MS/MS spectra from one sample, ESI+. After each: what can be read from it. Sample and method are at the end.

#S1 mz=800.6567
184.0735,1.00
264.2687,0.30 "C18H34N+"
602.5862,0.21 "C40H76NO2+"
590.5868,0.20 "C39H76NO2+"
782.6579,0.13
620.5950,0.12 "C40H78NO3+"
661.6061,0.10
603.5815,0.10 "C37H80O3P+"
604.5974,0.09
265.2759,0.09
Which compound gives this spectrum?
Level 3: PC O-38:2 | C46H90NO7P | [M+H]+. Sum composition; the individual chains are not resolved. RT = 13.1 min

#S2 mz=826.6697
184.0719,1.00
823.6384,0.26
822.6392,0.15
647.6100,0.14
264.2677,0.11 "C18H34N+"
824.6445,0.10
642.5803,0.09 "C42H76NO3+"
628.6036,0.09 "C42H78NO2+"
616.6031,0.08 "C41H78NO2+"
163.0997,0.07
What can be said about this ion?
[M+H]+ of PC O-40:3, C48H92NO7P (rule-based lipid annotation). Only the total of carbons and double bonds is known. RT = 13.1 min

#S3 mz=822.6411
184.0721,1.00
822.6379,0.68 "C48H89NO7P+ precursor"
185.0774,0.28
264.2695,0.25 "C18H34N+"
634.5889,0.20
520.5179,0.18
764.5829,0.18
138.1844,0.16
683.5930,0.14 "C45H79O4+"
760.6145,0.14 "C47H85O5P+•"
Identity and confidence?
ether phosphatidylcholine; PC O-40:5; C48H88NO7P; [M+H]+. Sum composition; the individual chains are not resolved. RT = 13.1 min

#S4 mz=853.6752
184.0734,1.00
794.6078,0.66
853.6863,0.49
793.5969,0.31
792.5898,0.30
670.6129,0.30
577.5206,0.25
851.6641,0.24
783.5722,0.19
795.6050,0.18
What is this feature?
No confident match or formula. RT = 13.2 min

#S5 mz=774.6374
184.0733,1.00
633.5805,0.19 "C41H77O4+"
774.6279,0.17 "C44H89NO7P+ precursor"
494.5570,0.14
614.6169,0.11
699.4960,0.08
495.5737,0.08
635.5755,0.07
264.2667,0.07 "C18H34N+"
98.9187,0.06
Identity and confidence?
Level 3: PC O-36:1 | C44H88NO7P | [M+H]+. RT = 13.2 min

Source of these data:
Species named by the depositors: Pseudomonas aeruginosa group
Mass spectrometer: maXis
Sample metadata: health: cystic fibrosis; setting: pH 6.5; material: sputum culture in artificial CF medium
Data set: WinCF pH Experiments
